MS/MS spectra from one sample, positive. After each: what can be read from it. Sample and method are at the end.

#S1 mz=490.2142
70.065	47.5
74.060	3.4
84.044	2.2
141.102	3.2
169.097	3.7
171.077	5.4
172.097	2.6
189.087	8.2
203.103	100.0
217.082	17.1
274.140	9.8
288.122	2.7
Ion C19H32N5O10+, likely [M+H]+ of C19H31N5O10; structure open. Likely class: Polypeptides. Estimated probability 0.99. Retention time: 1.1 min.
Peak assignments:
- 70.065: C4H8N+
- 171.077: C7H11N2O3+
- 189.087: C7H13N2O4+
- 203.103: C8H15N2O4+
- 217.082: C8H13N2O5+
- 274.140: C11H20N3O5+

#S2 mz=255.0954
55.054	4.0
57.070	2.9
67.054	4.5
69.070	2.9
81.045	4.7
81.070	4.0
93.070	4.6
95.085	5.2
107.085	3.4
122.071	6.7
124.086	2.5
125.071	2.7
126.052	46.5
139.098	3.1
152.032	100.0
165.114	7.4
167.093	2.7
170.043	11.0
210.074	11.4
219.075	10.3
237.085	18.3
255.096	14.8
Ion C9H16N2NaO5+, likely [M+Na]+ of C9H16N2O5; structure open. Likely class: Carboxylic acids and derivatives. Estimated probability 0.96. Retention time: 1.1 min.
Peak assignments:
- 67.054: C5H7+
- 81.045: C4H5N2+
- 81.070: C6H9+
- 93.070: C7H9+
- 95.085: C7H11+
- 126.052: C4H9NNaO2+
- 152.032: C5H7NNaO3+
- 170.043: C5H9NNaO4+
- 210.074: C8H13NNaO4+
- 237.085: C9H14N2NaO4+
- 255.096: C9H16N2NaO5+ precursor
Candidates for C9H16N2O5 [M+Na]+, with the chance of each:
- gamma-Glutamyl-2-aminobutyric acid, CCC(NC(=O)CCC(N)C(=O)O)C(=O)O, p=0.19
- gamma-Glutamyl-GABA, NC(CCC(=O)NCCCC(=O)O)C(=O)O, p=0.14
- not listed, p=0.67

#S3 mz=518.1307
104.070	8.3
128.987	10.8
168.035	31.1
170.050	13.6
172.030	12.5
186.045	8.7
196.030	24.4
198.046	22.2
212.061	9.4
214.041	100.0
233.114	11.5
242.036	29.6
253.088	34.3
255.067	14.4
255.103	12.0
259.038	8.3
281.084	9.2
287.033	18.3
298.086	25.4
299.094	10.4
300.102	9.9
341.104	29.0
Not annotated. Retention time: 1.2 min.

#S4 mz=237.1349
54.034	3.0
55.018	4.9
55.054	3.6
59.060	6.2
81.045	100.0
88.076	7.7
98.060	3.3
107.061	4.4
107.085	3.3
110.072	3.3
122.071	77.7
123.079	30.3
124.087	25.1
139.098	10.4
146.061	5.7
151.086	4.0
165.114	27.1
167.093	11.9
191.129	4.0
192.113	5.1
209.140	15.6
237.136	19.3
Ion C11H17N4O2+, likely [M+H]+ of C11H16N4O2; structure open. Likely class: Diazines. Estimated probability 0.94. Retention time: 1.2 min.
Peak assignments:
- 55.018: C3H3O+
- 59.060: C2H7N2+
- 81.045: C4H5N2+
- 88.076: C4H10NO+
- 107.061: C6H7N2+
- 122.071: C6H8N3+
- 123.079: C6H9N3+•
- 124.087: C6H10N3+
- 139.098: C6H11N4+
- 165.114: C8H13N4+
- 167.093: C7H11N4O+
- 192.113: C10H14N3O+
- 209.140: C10H17N4O+
- 237.136: C11H17N4O2+ precursor

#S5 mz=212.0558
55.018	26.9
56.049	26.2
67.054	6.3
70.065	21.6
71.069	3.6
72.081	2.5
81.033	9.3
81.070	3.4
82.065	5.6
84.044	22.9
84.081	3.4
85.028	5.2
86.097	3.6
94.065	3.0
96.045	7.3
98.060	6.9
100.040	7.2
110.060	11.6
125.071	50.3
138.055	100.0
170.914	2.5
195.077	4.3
Ion formula C9H10NO5+; adduct and structure open. Estimated probability 0.96. Retention time: 1.2 min.
Peak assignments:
- 55.018: C3H3O+
- 56.049: C3H6N+
- 67.054: C5H7+
- 81.033: C5H5O+
- 82.065: C5H8N+
- 84.044: C4H6NO+
- 85.028: C4H5O2+
- 96.045: C5H6NO+
- 98.060: C5H8NO+
- 100.040: C4H6NO2+
- 110.060: C6H8NO+
- 138.055: C7H8NO2+
Candidates, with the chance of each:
- 2-(2,5-dihydroxypyrrol-1-yl)pentanedioic acid, O=C(O)CCC(C(=O)O)n1c(O)ccc1O as [M+H-H2O]+, p=0.19
- 1-(2,6-dioxooxan-3-yl)pyrrolidine-2,5-dione, O=C1CCC(N2C(=O)CCC2=O)C(=O)O1 as [M+H]+, p=0.11
- not listed, p=0.70

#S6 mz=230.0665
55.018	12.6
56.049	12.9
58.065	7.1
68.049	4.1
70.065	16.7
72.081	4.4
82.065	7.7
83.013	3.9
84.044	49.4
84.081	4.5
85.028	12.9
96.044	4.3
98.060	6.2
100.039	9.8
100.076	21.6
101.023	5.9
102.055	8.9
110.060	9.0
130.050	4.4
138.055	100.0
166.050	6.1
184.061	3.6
Ion formula C9H12NO6+; adduct and structure open. Likely class: Carboxylic acids and derivatives. Estimated probability 1.00. Retention time: 1.2 min.
Peak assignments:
- 55.018: C3H3O+
- 56.049: C3H6N+
- 58.065: C3H8N+
- 68.049: C4H6N+
- 70.065: C4H8N+
- 82.065: C5H8N+
- 84.044: C4H6NO+
- 84.081: C5H10N+
- 85.028: C4H5O2+
- 96.044: C5H6NO+
- 98.060: C5H8NO+
- 100.039: C4H6NO2+
- 100.076: C5H10NO+
- 101.023: C4H5O3+
- 102.055: C4H8NO2+
- 110.060: C6H8NO+
- 130.050: C5H8NO3+
- 138.055: C7H8NO2+
- 166.050: C8H8NO3+

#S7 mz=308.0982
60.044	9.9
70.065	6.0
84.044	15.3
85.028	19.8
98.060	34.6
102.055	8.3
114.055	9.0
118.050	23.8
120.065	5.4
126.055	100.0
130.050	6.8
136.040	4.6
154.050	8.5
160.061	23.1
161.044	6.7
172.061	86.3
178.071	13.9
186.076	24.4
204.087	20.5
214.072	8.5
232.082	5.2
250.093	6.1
Ion C11H18NO9+, likely [M+H]+ of C11H17NO9; structure open. Likely class: Carboxylic acids and derivatives. Estimated probability 0.94. Retention time: 1.3 min.
Peak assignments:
- 60.044: C2H6NO+
- 70.065: C4H8N+
- 84.044: C4H6NO+
- 85.028: C4H5O2+
- 98.060: C5H8NO+
- 102.055: C4H8NO2+
- 114.055: C5H8NO2+
- 118.050: C4H8NO3+
- 120.065: C4H10NO3+
- 126.055: C6H8NO2+
- 130.050: C5H8NO3+
- 136.040: C7H6NO2+
- 154.050: C7H8NO3+
- 160.061: C6H10NO4+
- 161.044: C6H9O5+
- 172.061: C7H10NO4+
- 178.071: C6H12NO5+
- 186.076: C8H12NO4+
- 204.087: C8H14NO5+
- 214.072: C9H12NO5+
- 232.082: C9H14NO6+
- 250.093: C9H16NO7+

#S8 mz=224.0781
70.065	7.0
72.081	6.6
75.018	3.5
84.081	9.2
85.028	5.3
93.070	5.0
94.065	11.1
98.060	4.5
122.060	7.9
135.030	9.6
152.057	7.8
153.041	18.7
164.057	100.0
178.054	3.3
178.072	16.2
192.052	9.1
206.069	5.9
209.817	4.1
Ion C8H10N5O3+, likely [M+H]+ of C8H9N5O3; structure open. Likely class: Imidazopyrimidines. Estimated probability 0.96. Retention time: 1.3 min.
Peak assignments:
- 70.065: C4H8N+
- 84.081: C5H10N+
- 85.028: C4H5O2+
- 94.065: C6H8N+
- 98.060: C5H8NO+
- 135.030: C5H3N4O+
- 152.057: C5H6N5O+
- 153.041: C5H5N4O2+
- 164.057: C6H6N5O+
- 178.072: C7H8N5O+
- 192.052: C7H6N5O2+
Candidates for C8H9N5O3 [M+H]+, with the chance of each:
- 2-methoxy-N-(6-oxo-1,7-dihydropurin-2-yl)acetamide, COCC(=O)Nc1nc2nc[nH]c2c(=O)[nH]1, p=0.36
- N2-Carboxyethyl-guanine, O=C(O)CCNc1nc2nc[nH]c2c(=O)[nH]1, p=0.09
- not listed, p=0.55

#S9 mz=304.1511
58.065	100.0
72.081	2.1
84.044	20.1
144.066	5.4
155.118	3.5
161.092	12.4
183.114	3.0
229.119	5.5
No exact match. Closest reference: Ophthalmic acid, CCC(N)C(=O)N(CC(=O)O)C(=O)CCC(N)C(=O)O ([M+H]+ 290.1347), shifted by +14.0157 (+CH2). 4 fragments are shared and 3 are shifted. Formula C12H21N3O6, [M+H]+. The formula is firmer than the structure. Retention time: 1.3 min.
Peak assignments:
- 58.065: C3H8N+
- 72.081: C4H10N+
- 84.044: C4H6NO+
- 144.066: C6H10NO3+
- 161.092: C6H13N2O3+

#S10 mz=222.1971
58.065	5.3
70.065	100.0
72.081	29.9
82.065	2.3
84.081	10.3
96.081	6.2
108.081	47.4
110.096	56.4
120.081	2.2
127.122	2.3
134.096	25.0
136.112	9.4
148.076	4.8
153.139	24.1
Ion formula C13H24N3+; adduct and structure open. Estimated probability 1.00. Retention time: 1.3 min.
Peak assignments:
- 58.065: C3H8N+
- 70.065: C4H8N+
- 72.081: C4H10N+
- 84.081: C5H10N+
- 96.081: C6H10N+
- 108.081: C7H10N+
- 110.096: C7H12N+
- 134.096: C9H12N+
- 136.112: C9H14N+
- 153.139: C9H17N2+

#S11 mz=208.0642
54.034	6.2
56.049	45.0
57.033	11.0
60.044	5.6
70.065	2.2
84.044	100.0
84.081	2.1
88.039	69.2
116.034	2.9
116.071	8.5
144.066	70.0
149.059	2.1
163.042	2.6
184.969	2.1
Ion C7H14NO4S+, likely [M+H]+ of C7H13NO4S; structure open. Likely class: Carboxylic acids and derivatives. Estimated probability 0.96. Retention time: 1.3 min.
Peak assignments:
- 54.034: C3H4N+
- 56.049: C3H6N+
- 57.033: C3H5O+
- 60.044: C2H6NO+
- 84.044: C4H6NO+
- 88.039: C3H6NO2+
- 116.071: C5H10NO2+
- 144.066: C6H10NO3+

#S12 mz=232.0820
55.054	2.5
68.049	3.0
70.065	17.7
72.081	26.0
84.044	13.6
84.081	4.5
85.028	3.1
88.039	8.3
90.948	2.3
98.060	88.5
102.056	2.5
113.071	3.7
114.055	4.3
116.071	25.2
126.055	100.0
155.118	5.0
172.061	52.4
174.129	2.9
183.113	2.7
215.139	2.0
Ion C9H14NO6+, likely [M+H]+ of C9H13NO6; structure open. Likely class: Carboxylic acids and derivatives. Estimated probability 0.75. Retention time: 1.4 min.
Peak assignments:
- 70.065: C4H8N+
- 72.081: C4H10N+
- 84.044: C4H6NO+
- 84.081: C5H10N+
- 88.039: C3H6NO2+
- 98.060: C5H8NO+
- 114.055: C5H8NO2+
- 116.071: C5H10NO2+
- 126.055: C6H8NO2+
- 172.061: C7H10NO4+

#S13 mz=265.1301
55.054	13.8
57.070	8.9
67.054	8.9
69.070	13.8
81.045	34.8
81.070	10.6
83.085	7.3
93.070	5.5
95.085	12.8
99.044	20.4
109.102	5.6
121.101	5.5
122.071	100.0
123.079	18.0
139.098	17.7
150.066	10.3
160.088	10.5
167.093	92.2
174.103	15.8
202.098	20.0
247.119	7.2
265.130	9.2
Ion C12H17N4O3+, likely [M+H]+ of C12H16N4O3; structure open. Estimated probability 0.71. Retention time: 1.4 min.
Peak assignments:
- 55.054: C4H7+
- 57.070: C4H9+
- 67.054: C5H7+
- 69.070: C5H9+
- 81.045: C4H5N2+
- 81.070: C6H9+
- 83.085: C6H11+
- 93.070: C7H9+
- 95.085: C7H11+
- 99.044: C5H7O2+
- 109.102: C8H13+
- 121.101: C9H13+
- 122.071: C6H8N3+
- 123.079: C6H9N3+•
- 139.098: C6H11N4+
- 150.066: C7H8N3O+
- 167.093: C7H11N4O+
- 174.103: C10H12N3+
- 202.098: C11H12N3O+
- 247.119: C12H15N4O2+
- 265.130: C12H17N4O3+ precursor

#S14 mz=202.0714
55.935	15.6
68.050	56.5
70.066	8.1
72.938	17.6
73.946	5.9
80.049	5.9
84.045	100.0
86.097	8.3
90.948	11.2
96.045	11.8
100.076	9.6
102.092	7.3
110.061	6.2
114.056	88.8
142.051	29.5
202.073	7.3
Ion formula C8H12NO5+; adduct and structure open. Estimated probability 1.00. Retention time: 1.5 min.
Peak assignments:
- 68.050: C4H6N+
- 70.066: C4H8N+
- 80.049: C5H6N+
- 84.045: C4H6NO+
- 86.097: C5H12N+
- 96.045: C5H6NO+
- 100.076: C5H10NO+
- 102.092: C5H12NO+
- 110.061: C6H8NO+
- 114.056: C5H8NO2+
Candidates, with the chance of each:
- 1-(2-carboxyethyl)-5-oxopyrrolidine-2-carboxylic acid, O=C(O)CCN1C(=O)CCC1C(=O)O as [M+H]+, p=0.29
- 2-(1-carboxyethylamino)pentanedioic acid, CC(NC(CCC(=O)O)C(=O)O)C(=O)O as [M+H-H2O]+, p=0.04
- not listed, p=0.67

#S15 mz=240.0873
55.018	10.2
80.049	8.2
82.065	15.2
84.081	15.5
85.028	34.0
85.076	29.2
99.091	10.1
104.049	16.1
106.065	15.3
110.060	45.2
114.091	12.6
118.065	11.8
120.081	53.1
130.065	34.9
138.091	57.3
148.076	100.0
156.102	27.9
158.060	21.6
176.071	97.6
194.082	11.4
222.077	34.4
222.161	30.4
Ion formula C11H14NO5+; adduct and structure open. Estimated probability 1.00. Retention time: 1.5 min.
Peak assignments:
- 55.018: C3H3O+
- 80.049: C5H6N+
- 82.065: C5H8N+
- 84.081: C5H10N+
- 85.028: C4H5O2+
- 104.049: C7H6N+
- 106.065: C7H8N+
- 110.060: C6H8NO+
- 118.065: C8H8N+
- 120.081: C8H10N+
- 130.065: C9H8N+
- 138.091: C8H12NO+
- 148.076: C9H10NO+
- 156.102: C8H14NO2+
- 158.060: C10H8NO+
- 176.071: C10H10NO2+
- 194.082: C10H12NO3+
- 222.077: C11H12NO4+

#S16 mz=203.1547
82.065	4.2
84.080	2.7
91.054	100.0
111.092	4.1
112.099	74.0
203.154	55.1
Ion formula C13H19N2+; adduct and structure open. Estimated probability 0.99. Retention time: 1.5 min.
Peak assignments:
- 82.065: C5H8N+
- 91.054: C7H7+
- 111.092: C6H11N2+
- 203.154: C13H19N2+ precursor

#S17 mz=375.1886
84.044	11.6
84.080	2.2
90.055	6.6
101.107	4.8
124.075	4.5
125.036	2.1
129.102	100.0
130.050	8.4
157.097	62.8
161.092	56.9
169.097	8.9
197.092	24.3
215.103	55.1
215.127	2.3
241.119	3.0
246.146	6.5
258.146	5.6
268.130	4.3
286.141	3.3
Ion C15H27N4O7+, likely [M+H]+ of C15H26N4O7; structure open. Likely class: Carboxylic acids and derivatives. Estimated probability 0.96. Retention time: 1.5 min.
Peak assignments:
- 84.044: C4H6NO+
- 90.055: C3H8NO2+
- 101.107: C5H13N2+
- 124.075: C7H10NO+
- 129.102: C6H13N2O+
- 130.050: C5H8NO3+
- 157.097: C7H13N2O2+
- 161.092: C6H13N2O3+
- 169.097: C8H13N2O2+
- 197.092: C9H13N2O3+
- 215.103: C9H15N2O4+
- 258.146: C11H20N3O4+

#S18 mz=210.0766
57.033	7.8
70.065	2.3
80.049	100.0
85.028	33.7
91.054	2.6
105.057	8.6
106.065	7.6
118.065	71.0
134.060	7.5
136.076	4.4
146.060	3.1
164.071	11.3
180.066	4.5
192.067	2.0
Ion formula C10H12NO4+; adduct and structure open. Estimated probability 1.00. Retention time: 1.5 min.
Peak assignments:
- 57.033: C3H5O+
- 80.049: C5H6N+
- 85.028: C4H5O2+
- 106.065: C7H8N+
- 118.065: C8H8N+
- 134.060: C8H8NO+
- 136.076: C8H10NO+
- 164.071: C9H10NO2+

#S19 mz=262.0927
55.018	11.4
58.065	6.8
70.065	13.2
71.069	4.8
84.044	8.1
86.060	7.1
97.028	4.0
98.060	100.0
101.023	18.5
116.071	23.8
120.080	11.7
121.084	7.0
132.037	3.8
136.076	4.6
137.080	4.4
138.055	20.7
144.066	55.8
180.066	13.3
Ion formula C10H16NO7+; adduct and structure open. Likely class: Carboxylic acids and derivatives. Estimated probability 1.00. Retention time: 1.6 min.
Peak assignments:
- 55.018: C3H3O+
- 58.065: C3H8N+
- 70.065: C4H8N+
- 84.044: C4H6NO+
- 86.060: C4H8NO+
- 98.060: C5H8NO+
- 101.023: C4H5O3+
- 116.071: C5H10NO2+
- 120.080: C8H10N+
- 136.076: C8H10NO+
- 137.080: C5H13O4+
- 138.055: C7H8NO2+
- 144.066: C6H10NO3+
- 180.066: C9H10NO3+

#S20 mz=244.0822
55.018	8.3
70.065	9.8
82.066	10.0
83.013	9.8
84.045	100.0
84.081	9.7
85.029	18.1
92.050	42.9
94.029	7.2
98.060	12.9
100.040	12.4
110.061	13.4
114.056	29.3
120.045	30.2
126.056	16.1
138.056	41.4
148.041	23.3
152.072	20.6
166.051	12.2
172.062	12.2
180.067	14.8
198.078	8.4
Ion formula C10H14NO6+; adduct and structure open. Another ion of the same compound would help confirm this. Estimated probability 0.98. Retention time: 1.6 min.
Peak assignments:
- 55.018: C3H3O+
- 70.065: C4H8N+
- 82.066: C5H8N+
- 83.013: C4H3O2+
- 84.045: C4H6NO+
- 84.081: C5H10N+
- 85.029: C4H5O2+
- 92.050: C6H6N+
- 94.029: C5H4NO+
- 98.060: C5H8NO+
- 100.040: C4H6NO2+
- 110.061: C6H8NO+
- 114.056: C5H8NO2+
- 120.045: C7H6NO+

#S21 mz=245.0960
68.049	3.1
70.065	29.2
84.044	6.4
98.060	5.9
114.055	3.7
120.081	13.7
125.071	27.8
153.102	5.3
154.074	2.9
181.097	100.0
Ion C10H17N2O3S+, likely [M+H]+ of C10H16N2O3S; structure open. Likely class: Carboxylic acids and derivatives. Estimated probability 0.99. Retention time: 1.7 min.
Peak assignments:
- 70.065: C4H8N+
- 84.044: C4H6NO+
- 98.060: C5H8NO+
- 120.081: C8H10N+
- 125.071: C6H9N2O+
- 153.102: C8H13N2O+
- 181.097: C9H13N2O2+
Candidates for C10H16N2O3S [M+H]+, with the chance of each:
- Cyclo(L-Pro-OMet), C[S+]([O-])CCC1NC(=O)C2CCCN2C1=O, p=0.55
- not listed, p=0.45

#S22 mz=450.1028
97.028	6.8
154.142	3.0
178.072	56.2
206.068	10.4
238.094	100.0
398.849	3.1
Ion C14H21N5O10P+, likely [M+H]+ of C14H20N5O10P; structure open. Likely class: Purine nucleotides. Estimated probability 0.94. Retention time: 1.7 min.
Peak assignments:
- 97.028: C5H5O2+
- 178.072: C7H8N5O+
- 238.094: C9H12N5O3+

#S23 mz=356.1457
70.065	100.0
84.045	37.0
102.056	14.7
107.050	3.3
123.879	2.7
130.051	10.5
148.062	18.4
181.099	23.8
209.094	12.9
Ion C15H22N3O7+, likely [M+H]+ of C15H21N3O7; structure open. Likely class: Polypeptides. Estimated probability 0.93. Retention time: 1.8 min.
Peak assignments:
- 70.065: C4H8N+
- 84.045: C4H6NO+
- 102.056: C4H8NO2+
- 130.051: C5H8NO3+
- 209.094: C13H11N3+•
Candidates, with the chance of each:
- O=C(O)CCC(NC(=O)C1CCCN1C(=O)C1CCC(=O)N1)C(=O)O as [M+H]+ (in silico), p=0.18
- Glu-Pro-Glu, NC(CCC(=O)O)C(=O)N1CCCC1C(=O)NC(CCC(=O)O)C(=O)O as [M+H-H2O]+, p=0.04
- not listed, p=0.78

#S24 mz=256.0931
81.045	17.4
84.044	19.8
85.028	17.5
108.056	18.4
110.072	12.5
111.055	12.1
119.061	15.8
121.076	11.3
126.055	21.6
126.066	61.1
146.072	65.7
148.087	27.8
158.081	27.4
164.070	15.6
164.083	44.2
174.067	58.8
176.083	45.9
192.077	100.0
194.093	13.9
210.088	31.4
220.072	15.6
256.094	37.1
Ion C10H14N3O5+, likely [M+H]+ of C10H13N3O5; structure open. Likely class: Carboxylic acids and derivatives. Estimated probability 0.90. Retention time: 1.8 min.
Peak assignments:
- 81.045: C4H5N2+
- 84.044: C4H6NO+
- 85.028: C4H5O2+
- 108.056: C5H6N3+
- 110.072: C5H8N3+
- 111.055: C5H7N2O+
- 119.061: C7H7N2+
- 121.076: C7H9N2+
- 126.055: C6H8NO2+
- 126.066: C5H8N3O+
- 146.072: C8H8N3+
- 148.087: C8H10N3+
- 158.081: C7H12NO3+
- 164.070: C9H10NO2+
- 164.083: C8H10N3O+
- 174.067: C9H8N3O+
- 176.083: C9H10N3O+
- 192.077: C9H10N3O2+
- 220.072: C10H10N3O3+
- 256.094: C10H14N3O5+ precursor

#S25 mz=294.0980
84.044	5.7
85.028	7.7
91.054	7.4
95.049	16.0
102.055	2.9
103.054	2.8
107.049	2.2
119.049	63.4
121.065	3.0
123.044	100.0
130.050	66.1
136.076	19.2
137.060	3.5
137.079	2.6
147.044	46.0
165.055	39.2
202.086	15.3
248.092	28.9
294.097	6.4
Ion C14H16NO6+, likely [M+H]+ of C14H15NO6; structure open. Likely class: Carboxylic acids and derivatives. Estimated probability 0.77. Retention time: 1.8 min.
Peak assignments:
- 84.044: C4H6NO+
- 85.028: C4H5O2+
- 91.054: C7H7+
- 95.049: C6H7O+
- 119.049: C8H7O+
- 123.044: C7H7O2+
- 130.050: C5H8NO3+
- 136.076: C8H10NO+
- 147.044: C9H7O2+
- 165.055: C9H9O3+
- 202.086: C12H12NO2+
- 248.092: C13H14NO4+
- 294.097: C14H16NO6+ precursor
Candidates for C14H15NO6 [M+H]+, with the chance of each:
- O=C(O)C1CC(=O)N(C(Cc2ccc(O)cc2)C(=O)O)C1, p=0.22
- O=C(O)C1CCC(=O)N1C(Cc1ccc(O)cc1)C(=O)O (in silico), p=0.15
- not listed, p=0.63

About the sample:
Sample origin: Escherichia coli
Instrument: Orbitrap ID-X
Method: Orbitrap ID-X LC-MS/MS
Medium: M20
Extract: methanol pellet extraction
Project: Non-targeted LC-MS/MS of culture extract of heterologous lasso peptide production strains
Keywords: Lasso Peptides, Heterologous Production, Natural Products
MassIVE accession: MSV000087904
